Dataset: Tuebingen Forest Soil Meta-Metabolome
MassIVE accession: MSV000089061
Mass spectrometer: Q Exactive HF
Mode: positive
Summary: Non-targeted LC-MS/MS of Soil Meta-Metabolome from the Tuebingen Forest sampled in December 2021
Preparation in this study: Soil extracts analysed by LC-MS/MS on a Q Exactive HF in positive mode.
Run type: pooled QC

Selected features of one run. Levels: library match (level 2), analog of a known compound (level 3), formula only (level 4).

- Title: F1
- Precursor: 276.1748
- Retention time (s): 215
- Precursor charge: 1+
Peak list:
(58.0659,53) (C3H8N+),
(80.9481,4),
(84.0813,41) (C5H10N+),
(85.0841,3),
(91.0546,4) (C7H7+),
(92.0497,9) (C6H6N+),
(108.0450,18),
(115.0542,6) (C9H7+),
(117.0701,6) (C9H9+),
(122.0712,3),
(124.0869,33),
(153.0696,5) (C12H9+),
(156.0114,28),
(191.0855,24) (C15H11+ (C5H11N lost)),
(192.0887,6),
(203.0857,5) (C16H11+ (C4H11N lost)),
(204.0437,53),
(205.1013,28) (C16H13+ (C4H9N lost)),
(206.1043,5),
(215.0859,14),
(216.0931,50) (C17H12+•),
(217.0963,10),
(220.1141,10),
(225.9004,3),
(229.1014,8),
(231.1169,54) (C18H15+ (C2H7N lost)),
(232.1203,10),
(254.9094,5),
(276.1746,100) (precursor)
Result: Ion C20H22N+, likely [M+H]+ of C20H21N; structure open.
Chance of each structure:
- cyclobenzaprine, CN(C)CCC=C1c2ccccc2C=Cc2ccccc21 as [M+H]+ 0.17
- CN(C)CCC=C1C=c2ccccc2=Cc2ccccc21 as [M+H]+ 0.04
- E-10-Hydroxyamitriptyline, CN(C)CCC=C1c2ccccc2CC(O)c2ccccc21 as [M+H-H2O]+ 0.04
- not listed 0.75

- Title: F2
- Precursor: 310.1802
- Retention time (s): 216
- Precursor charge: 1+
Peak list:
(58.0658,97) (C3H8N+),
(59.0691,4),
(73.0288,4),
(74.0970,7) (C4H12N+),
(91.0548,8) (C7H7+),
(179.0848,3),
(191.0857,28) (C15H11+),
(192.0887,5),
(193.1012,13) (C15H13+),
(203.0854,6),
(205.1012,38) (C16H13+),
(206.1044,7),
(217.1012,23) (C17H13+ (C3H11NO2 lost)),
(219.0797,5),
(219.1166,24) (C17H15+ (C3H9NO2 lost)),
(220.1202,5),
(221.0962,3),
(229.1014,20) (C18H13+ (C2H11NO2 lost)),
(230.1040,4),
(235.1109,6),
(247.1119,15) (C18H15O+ (C2H9NO lost)),
(292.1694,5) (C20H22NO+ (H2O lost)),
(310.1799,100) (precursor)
Result: The ion is C20H24NO2+.

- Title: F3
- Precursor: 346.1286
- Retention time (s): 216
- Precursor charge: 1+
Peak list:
(74.0972,11) (C4H12N+),
(300.0867,100) (C16H14NO5+ (C2H6O lost)),
(301.0905,19),
(318.0970,15) (C16H16NO6+ (C2H4 lost)),
(319.1010,5)
Result: Ion C18H20NO6+, likely [M+H]+ of C18H19NO6; structure open.

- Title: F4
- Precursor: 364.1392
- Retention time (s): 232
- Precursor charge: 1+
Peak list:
(74.0970,3) (C4H12N+),
(91.0317,1),
(175.0992,3),
(176.1071,30) (C11H14NO+),
(177.1112,5),
(188.1072,5) (C12H14NO+),
(194.0810,6) (C10H12NO3+),
(204.1020,16) (C12H14NO2+),
(205.1075,4),
(212.1075,3) (C14H14NO+),
(221.1038,2),
(222.1125,34) (C12H16NO3+),
(223.1158,4),
(223.2129,1),
(228.1023,1) (C14H14NO2+),
(229.1086,2),
(230.1177,2) (C14H16NO2+),
(232.0965,2) (C13H14NO3+),
(246.1121,1),
(250.1074,20) (C13H16NO4+),
(251.1113,3),
(256.0967,3) (C15H14NO3+),
(258.1492,4) (C16H20NO2+),
(259.1505,1),
(272.0930,1) (C15H14NO4+ (C3H8O3 lost)),
(292.1178,3) (C15H18NO5+ (C3H4O2 lost)),
(318.0969,2) (C16H16NO6+ (C2H6O lost)),
(336.1093,1) (C16H18NO7+ (C2H4 lost)),
(364.1390,100) (precursor)
Result: The ion is C18H22NO7+.

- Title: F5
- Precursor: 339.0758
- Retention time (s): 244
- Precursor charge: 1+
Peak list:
(65.0392,4) (C5H5+),
(74.0968,3),
(93.0339,9) (C6H5O+),
(108.0447,4) (C6H6NO+),
(120.0446,15) (C7H6NO+),
(125.0588,4),
(126.0664,6) (C5H8N3O+),
(127.0504,3) (C5H7N2O2+),
(136.0394,13) (C7H6NO2+),
(140.0454,3) (C5H6N3O2+),
(148.0506,20) (C7H6N3O+),
(150.0550,2),
(154.0611,39) (C6H8N3O2+),
(155.0689,60) (C6H9N3O2+•),
(156.0769,59) (C6H10N3O2+),
(157.0482,6) (C5H7N3O3+•),
(157.0809,4),
(162.0658,2) (C8H8N3O+),
(170.0557,3) (C6H8N3O3+),
(184.0063,29) (C7H6NO3S+),
(185.0087,2),
(198.0221,5) (C8H8NO3S+),
(201.0532,8) (C10H7N3O2+•),
(218.0225,6),
(218.7508,3),
(258.0746,2),
(273.0980,19) (C13H13N4O3+ (H2O2S lost)),
(274.1009,3),
(339.0755,100) (precursor)
Result: Ion C13H15N4O5S+, likely [M+H]+ of C13H14N4O5S; structure open. Likely class: Benzene and substituted derivatives.
Chance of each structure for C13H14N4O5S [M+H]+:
- COc1cc(NS(=O)(=O)c2ccc(NC=O)cc2)nc(OC)n1 0.49
- COc1cc(OC)nc(NS(=O)(=O)c2ccc(NC=O)cc2)n1 (in silico) 0.06
- not listed 0.45

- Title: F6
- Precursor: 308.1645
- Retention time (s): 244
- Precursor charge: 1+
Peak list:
(58.0658,100) (C3H8N+),
(70.0658,19) (C4H8N+),
(74.0607,15) (C3H8NO+),
(86.0603,5) (C4H8NO+),
(91.0546,9) (C7H7+),
(96.0809,4) (C6H10N+),
(119.0493,4) (C8H7O+),
(129.0699,4) (C10H9+),
(131.0493,20) (C9H7O+),
(156.0109,4),
(156.0762,7),
(191.0859,5) (C15H11+),
(202.0775,5),
(205.1015,20) (C16H13+),
(206.1033,4),
(215.0854,6) (C17H11+ (C3H11NO2 lost)),
(216.0944,4),
(217.1007,16) (C17H13+ (C3H9NO2 lost)),
(219.0800,14) (C16H11O+ (C4H11NO lost)),
(219.1162,11),
(219.8192,9),
(227.0865,4) (C18H11+ (C2H11NO2 lost)),
(228.0925,8),
(229.0755,5),
(229.1012,91) (C18H13+ (C2H9NO2 lost)),
(230.1041,18),
(231.1179,11) (C18H15+ (C2H7NO2 lost)),
(234.1126,4),
(245.0963,15) (C18H13O+ (C2H9NO lost)),
(247.1122,13) (C18H15O+ (C2H7NO lost)),
(257.1190,4),
(262.1444,12),
(264.1592,4),
(272.1436,12) (C20H18N+ (2 H2O lost)),
(290.1538,47) (C20H20NO+ (H2O lost)),
(291.1562,16)
Result: Ion C20H22NO2+, likely [M+H]+ of C20H21NO2; structure open.

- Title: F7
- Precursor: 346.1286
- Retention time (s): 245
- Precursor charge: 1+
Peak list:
(74.0969,4),
(219.2676,3),
(272.0919,3),
(282.0758,8) (C16H12NO4+ (C2H8O2 lost)),
(300.0865,100) (C16H14NO5+ (C2H6O lost)),
(301.0896,20),
(318.0970,24) (C16H16NO6+ (C2H4 lost)),
(319.1005,6)
Result: Ion C18H20NO6+, likely [M+H]+ of C18H19NO6; structure open.

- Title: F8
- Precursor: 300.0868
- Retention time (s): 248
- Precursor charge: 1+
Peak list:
(74.0967,1),
(75.0190,1),
(133.1009,1),
(168.0811,1) (C12H10N+),
(170.0960,3) (C12H12N+),
(171.0994,1),
(173.1332,1),
(181.0648,1) (C13H9O+),
(182.0959,1) (C13H12N+),
(184.0756,1) (C12H10NO+),
(196.0759,4) (C13H10NO+),
(197.0813,1),
(198.0916,4) (C13H12NO+),
(210.0549,1) (C13H8NO2+ (C3H6O3 lost)),
(210.0912,4) (C14H12NO+ (C2H2O4 lost)),
(211.0947,1),
(226.0864,3) (C14H12NO2+ (C2H2O3 lost)),
(237.0785,1),
(238.0861,6) (C15H12NO2+ (CH2O3 lost)),
(239.0894,1),
(240.0662,2) (C14H10NO3+ (C2H4O2 lost)),
(254.0809,6) (C15H12NO3+ (CH2O2 lost)),
(255.0847,1),
(256.0595,1),
(258.0761,2) (C14H12NO4+ (C2H2O lost)),
(272.0917,17) (C15H14NO4+ (CO lost)),
(272.1265,1),
(273.0946,4),
(282.0762,11) (C16H12NO4+ (H2O lost)),
(283.0811,2),
(300.0866,100) (precursor)
Result: The ion is C16H14NO5+.

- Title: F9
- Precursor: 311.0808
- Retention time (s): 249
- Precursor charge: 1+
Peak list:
(68.0501,8) (C4H6N+),
(92.0500,26) (C6H6N+),
(108.0447,55) (C6H6NO+),
(109.0482,4),
(127.0503,4) (C5H7N2O2+),
(154.0612,6) (C6H8N3O2+),
(155.0690,8),
(156.0114,79) (C6H6NO2S+),
(156.0768,100) (C6H10N3O2+),
(157.0148,6),
(157.0808,8),
(158.0065,3),
(173.0585,6),
(218.0230,12) (C6H8N3O4S+ (C6H7N lost)),
(230.0798,4),
(245.1033,18) (C12H13N4O2+ (H2O2S lost)),
(246.1066,3),
(311.0807,48) (precursor)
Result: [M+H]+ of Sulfadimethoxine (C12H14N4O4S); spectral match. COc1cc(NS(=O)(=O)c2ccc(N)cc2)nc(OC)n1 The isomer Sulfadoxine (COc1ncnc(NS(=O)(=O)c2ccc(N)cc2)c1OC) fits about as well.

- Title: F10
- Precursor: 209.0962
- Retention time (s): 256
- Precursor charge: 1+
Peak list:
(91.0547,9) (C7H7+),
(103.0546,89) (C8H7+),
(104.0579,8),
(131.0492,100) (C9H7O+ (C6H6 lost)),
(132.0526,10),
(181.1012,4),
(191.0856,5) (C15H11+ (H2O lost)),
(194.0731,3),
(209.0961,57) (precursor)
Result: Ion C15H13O+, likely [M+H]+ of C15H12O; structure open.
Chance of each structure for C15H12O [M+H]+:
- Chalcone, O=C(C=Cc1ccccc1)c1ccccc1 0.09
- 3,3-diphenylprop-1-en-1-one, O=C=CC(c1ccccc1)c1ccccc1 0.08
- not listed 0.83

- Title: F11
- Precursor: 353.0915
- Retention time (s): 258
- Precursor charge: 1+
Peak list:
(65.0391,6) (C5H5+),
(73.0473,4),
(74.0969,12),
(80.9484,2),
(90.9768,3),
(91.0577,3),
(93.0339,11) (C6H5O+),
(101.9217,3),
(108.0447,27) (C6H6NO+),
(126.0659,7) (C5H8N3O+),
(127.0502,6) (C5H7N2O2+),
(134.0601,48) (C8H8NO+),
(135.0637,4),
(150.0550,7) (C8H8NO2+),
(154.0615,25) (C6H8N3O2+),
(155.0692,41) (C6H9N3O2+•),
(156.0112,5) (C6H6NO2S+),
(156.0768,59) (C6H10N3O2+),
(157.0480,4),
(157.0805,3),
(159.0551,2) (C9H7N2O+),
(162.0663,9) (C8H8N3O+),
(164.0699,5),
(198.0219,33) (C8H8NO3S+),
(215.0687,5),
(218.0225,12),
(218.8468,11),
(230.0798,3),
(245.1049,2),
(257.1026,3),
(272.0903,3),
(287.1141,23) (C14H15N4O3+ (H2O2S lost)),
(288.1151,5),
(303.3482,2),
(321.0654,6) (C13H13N4O4S+ (CH4O lost)),
(353.0912,100) (precursor)
Result: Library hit: N4-Acetylsulfadimethoxine; C14H16N4O5S; [M+H]+; COc1cc(OC)nc(NS(=O)(=O)c2ccc(NC(C)=O)cc2)n1.

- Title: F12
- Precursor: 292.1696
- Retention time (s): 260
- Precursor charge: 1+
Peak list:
(58.0658,57) (C3H8N+),
(84.0813,100) (C5H10N+),
(85.0844,6),
(91.0547,41) (C7H7+),
(178.0778,18) (C14H10+•),
(191.0855,16) (C15H11+),
(192.0888,3),
(203.0856,11) (C16H11+ (C4H11NO lost)),
(204.0931,10),
(205.0998,4),
(217.1008,5) (C17H13+ (C3H9NO lost)),
(219.0813,6) (C16H11O+ (C4H11N lost)),
(219.1169,38) (C17H15+ (C3H7NO lost)),
(220.1204,7),
(228.0931,6),
(229.1012,76) (C18H13+ (C2H9NO lost)),
(230.1045,16),
(231.1144,3),
(232.0883,5),
(247.1117,23) (C18H15O+ (C2H7N lost)),
(248.1150,6),
(274.1590,11) (C20H20N+ (H2O lost)),
(292.1695,84) (precursor)
Result: Ion C20H22NO+, likely [M+H]+ of C20H21NO; structure open.
Chance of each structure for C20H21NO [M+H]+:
- CN(C)CCC=C1c2ccccc2C2OC2c2ccccc21 0.24
- CN(C)CCC=C1c2ccccc2CC(=O)c2ccccc21 (in silico) 0.14
- not listed 0.62

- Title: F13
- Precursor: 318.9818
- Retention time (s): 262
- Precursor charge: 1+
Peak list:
(74.0970,8),
(90.0342,4) (C6H4N+),
(102.0109,10) (C4H5ClN+),
(104.0073,4),
(109.1014,3),
(112.9791,4) (C5H2ClO+),
(126.0107,20) (C6H5ClN+),
(128.0078,7),
(130.0161,7) (C4H5ClN3+),
(142.0054,68) (C6H5ClNO+),
(143.0089,4),
(144.0024,18),
(189.9725,100) (C6H5ClNO2S+),
(190.9754,8),
(191.1809,4),
(191.9695,30),
(273.0942,7),
(291.1052,6),
(318.9820,7) (precursor)
Result: Ion C10H9Cl2N4O2S+, likely [M+H]+ of C10H8Cl2N4O2S; structure open.
Chance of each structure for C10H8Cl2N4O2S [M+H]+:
- Nc1ccc(S(=O)(=O)Nc2ccc(Cl)nn2)cc1Cl (in silico) 0.15
- Nc1ccc(S(=O)(=O)Nc2cncc(Cl)n2)cc1Cl (in silico) 0.05
- not listed 0.80

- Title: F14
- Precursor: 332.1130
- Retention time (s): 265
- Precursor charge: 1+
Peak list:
(64.8844,4),
(74.0970,19),
(199.0991,4),
(200.1072,19) (C13H14NO+),
(201.1146,15) (C13H15NO+•),
(212.1066,21) (C14H14NO+),
(214.0859,4) (C13H12NO2+),
(227.0929,10),
(228.1019,32) (C14H14NO2+),
(229.1073,13),
(245.1117,5),
(254.0827,7),
(255.0877,10) (C12H15O6+ (C5H3N lost)),
(256.0945,15),
(258.1113,11),
(260.1269,17),
(269.1543,4),
(272.0925,19) (C15H14NO4+ (C2H4O2 lost)),
(273.0980,6),
(286.1072,53) (C16H16NO4+ (CH2O2 lost)),
(287.1105,7),
(288.1221,30),
(300.1220,20),
(332.1130,100) (precursor)
Result: The ion is C17H18NO6+.

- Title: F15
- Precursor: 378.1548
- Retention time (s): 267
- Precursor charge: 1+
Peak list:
(160.1120,4) (C11H14N+),
(188.1070,12) (C12H14NO+),
(216.1018,100) (C13H14NO2+),
(217.1066,22),
(218.1175,9) (C13H16NO2+)
Result: The ion is C19H24NO7+.

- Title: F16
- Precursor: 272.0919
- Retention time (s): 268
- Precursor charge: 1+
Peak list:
(74.0970,8),
(86.0696,7),
(88.0762,7),
(89.9444,5),
(90.9771,8),
(95.0859,8),
(109.1017,6),
(128.1113,5),
(147.1165,6),
(172.0755,8) (C11H10NO+),
(172.1117,13) (C12H14N+ (C3O4 lost)),
(182.9894,7),
(188.1066,9) (C12H14NO+ (C3O3 lost)),
(192.9108,10),
(200.1069,100) (C13H14NO+ (C2O3 lost)),
(201.1107,16),
(216.0998,7),
(228.1021,63) (C14H14NO2+ (CO2 lost)),
(229.1056,11),
(244.0981,9) (C14H14NO3+ (CO lost)),
(246.1130,10),
(272.0909,68) (precursor)
Result: The ion is C15H14NO4+.

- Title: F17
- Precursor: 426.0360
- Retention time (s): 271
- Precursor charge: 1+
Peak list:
(92.0499,6) (C6H6N+),
(108.0447,23) (C6H6NO+),
(116.0278,8) (C3H6N3S+),
(156.0113,100) (C6H6NO2S+),
(156.0807,8) (C11H10N+),
(157.0148,7),
(158.0067,4),
(183.0916,6),
(247.0535,4),
(311.0152,8) (C12H11N2O4S2+),
(329.0255,12) (C10H11N5O4S2+•)
Result: Ion C15H16N5O4S3+, likely [M+H]+ of C15H15N5O4S3; structure open. Likely class: Benzene and substituted derivatives.
Chance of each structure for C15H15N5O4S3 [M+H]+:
- Cc1nnc(NS(=O)(=O)c2ccc(NS(=O)(=O)c3ccc(N)cc3)cc2)s1 (in silico) 0.22
- not listed 0.78

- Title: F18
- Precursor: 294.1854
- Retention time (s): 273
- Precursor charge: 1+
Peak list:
(58.0658,18) (C3H8N+),
(74.0969,3),
(84.0813,58) (C5H10N+),
(85.0845,4),
(91.0547,27) (C7H7+),
(105.0702,34) (C8H9+),
(107.0495,47) (C7H7O+),
(117.0702,23) (C9H9+),
(119.0494,5) (C8H7O+),
(121.0650,35) (C8H9O+),
(122.0680,4),
(129.0696,6) (C10H9+),
(133.0649,27) (C9H9O+),
(134.0677,4),
(141.0687,3),
(145.0646,5) (C10H9O+),
(155.0853,17) (C12H11+),
(171.0808,7) (C12H11O+),
(191.0856,4) (C15H11+),
(194.0730,7),
(195.0804,7) (C14H11O+ (C6H13N lost)),
(207.0806,24) (C15H11O+ (C5H13N lost)),
(208.0850,6),
(209.0971,6) (C15H13O+ (C5H11N lost)),
(216.0926,3),
(220.0265,3),
(220.0883,5),
(221.0957,9) (C16H13O+ (C4H11N lost)),
(223.1118,4) (C16H15O+ (C4H9N lost)),
(231.1154,3),
(234.1035,15) (C17H14O+•),
(235.1073,4),
(249.1273,87) (C18H17O+ (C2H7N lost)),
(250.1304,16),
(294.1851,100) (precursor)
Result: Ion C20H24NO+, likely [M+H]+ of C20H23NO; structure open. Likely class: Dibenzocycloheptenes.
